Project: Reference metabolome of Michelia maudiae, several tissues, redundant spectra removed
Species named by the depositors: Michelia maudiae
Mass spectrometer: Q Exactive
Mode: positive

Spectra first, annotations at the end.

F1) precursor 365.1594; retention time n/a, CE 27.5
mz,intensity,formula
69.034,100,C4H5O+
71.050,29,C4H7O+
79.055,30,C6H7+
81.034,32,C5H5O+
81.071,63,C6H9+
85.029,44,C4H5O2+
91.055,33,C7H7+
93.070,50,C7H9+
97.029,33,C5H5O2+
105.070,46,C8H9+
107.050,42,C7H7O+
107.086,36,C8H11+
131.086,26,C10H11+
145.101,35,C11H13+
168.110,44,
169.123,35,C10H17O2+
173.096,31,C12H13O+
203.032,54,
243.138,46,C16H19O2+
261.149,87,C16H21O3+
347.149,52,C19H23O6+ loss of H2O
365.160,43,C19H25O7+ precursor
F2) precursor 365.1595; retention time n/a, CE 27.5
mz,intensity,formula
69.034,94,C4H5O+
81.071,45,C6H9+
85.029,73,C4H5O2+
87.008,31,C3H3O3+
91.055,41,C7H7+
93.070,54,C7H9+
95.050,39,C6H7O+
97.029,26,C5H5O2+
105.070,95,C8H9+
119.086,88,C9H11+
131.086,27,C10H11+
143.086,30,C11H11+
145.101,100,C11H13+
147.117,56,C11H15+
157.101,45,C12H13+
159.117,57,C12H15+
175.112,48,C12H15O+
225.127,26,C16H17O+
243.138,40,C16H19O2+
261.148,35,C16H21O3+
347.150,35,C19H23O6+ loss of H2O
365.160,58,C19H25O7+ precursor
F3) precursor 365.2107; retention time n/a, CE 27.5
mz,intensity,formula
67.055,15,C5H7+
69.071,17,C5H9+
81.071,25,C6H9+
91.055,34,C7H7+
93.070,18,C7H9+
95.086,24,C7H11+
105.070,39,C8H9+
107.086,22,C8H11+
109.102,19,C8H13+
119.049,27,C8H7O+
119.086,19,C9H11+
123.117,20,C9H15+
131.086,14,C10H11+
133.101,19,C10H13+
145.101,16,C11H13+
147.044,100,C9H7O2+
147.116,19,C11H15+
163.039,24,C9H7O3+
177.054,16,C10H9O3+
205.159,57,C14H21O+
347.201,18,C24H27O2+ loss of H2O
365.211,83,C24H29O3+ precursor
F4) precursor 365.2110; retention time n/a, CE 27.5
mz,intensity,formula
67.055,5,C5H7+
69.071,6,C5H9+
81.071,10,C6H9+
93.070,6,C7H9+
95.086,7,C7H11+
105.070,11,C8H9+
107.086,6,C8H11+
109.101,6,C8H13+
119.086,7,C9H11+
121.102,5,C9H13+
123.117,5,C9H15+
145.101,5,C11H13+
147.117,7,C11H15+
161.132,5,C12H17+
204.187,6,C15H24+•
213.055,5,C13H9O3+
215.070,5,C13H11O3+
227.070,17,C14H11O3+
281.117,5,C18H17O3+ loss of C6H12
307.133,10,C20H19O3+ loss of C4H10
309.149,5,C20H21O3+ loss of C4H8
365.211,100,C24H29O3+ precursor
F5) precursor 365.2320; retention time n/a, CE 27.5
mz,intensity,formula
55.055,27,C4H7+
56.966,9,
57.034,9,C3H5O+
67.055,43,C5H7+
69.034,12,C4H5O+
69.071,40,C5H9+
79.055,25,C6H7+
81.071,25,C6H9+
91.055,16,C7H7+
93.070,27,C7H9+
95.086,16,C7H11+
97.029,14,C5H5O2+
97.102,16,C7H13+
105.070,11,C8H9+
107.086,20,C8H11+
109.102,39,C8H13+
119.086,10,C9H11+
125.096,11,C8H13O+
223.133,29,C13H19O3+
273.185,13,C18H25O2+ loss of C3H8O3
291.195,100,C18H27O3+ loss of C3H6O2
365.231,78,C21H33O5+ precursor
F6) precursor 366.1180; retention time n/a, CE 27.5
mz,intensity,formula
84.045,27,C4H6NO+
85.029,6,C4H5O2+
89.039,5,C7H5+
117.034,7,C8H5O+
126.055,7,C6H8NO2+
135.044,16,C8H7O2+
145.028,11,C9H5O2+
163.039,100,C9H7O3+
186.076,4,C8H12NO4+
204.087,12,C8H14NO5+
F7) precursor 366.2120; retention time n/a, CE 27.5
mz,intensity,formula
58.066,7,
59.050,13,C3H7O+
60.045,14,
67.055,9,C5H7+
69.034,10,C4H5O+
71.050,10,C4H7O+
81.070,35,C6H9+
83.050,17,C5H7O+
85.029,18,C4H5O2+
85.065,7,C5H9O+
87.045,8,C4H7O2+
93.070,38,C7H9+
95.086,13,C7H11+
97.065,13,C6H9O+
107.086,18,C8H11+
109.102,24,C8H13+
121.101,53,C9H13+
123.117,33,C9H15+
133.101,8,C10H13+
151.112,55,C10H15O+
169.122,100,C10H17O2+
187.133,36,C10H19O3+
F8) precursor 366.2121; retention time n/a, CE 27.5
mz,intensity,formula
67.055,11,C5H7+
71.050,22,C4H7O+
81.071,10,C6H9+
85.029,6,C4H5O2+
85.065,32,C5H9O+
91.055,10,C7H7+
93.070,6,C7H9+
105.070,8,C8H9+
107.086,10,C8H11+
109.102,15,C8H13+
133.101,33,C10H13+
151.112,29,C10H15O+
169.122,32,C10H17O2+
187.133,100,C10H19O3+

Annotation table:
F1 (365.1594): The ion is C19H25O7+.
F2 (365.1595): The ion is C19H25O7+. Confidence 0.99.
F3 (365.2107): The ion is C24H29O3+. Confidence 0.98.
F4 (365.2110): The ion is C24H29O3+. Confidence 0.98.
F5 (365.2320): The ion is C21H33O5+.
F6 (366.1180): Best ion formula, uncertain: C17H20NO8+.
F7 (366.2120): The ion is C16H32NO8+. Confidence 1.00.
F8 (366.2121): Ion C16H32NO8+, likely [M+NH4]+ of C16H28O8; structure open. Confidence 0.99.
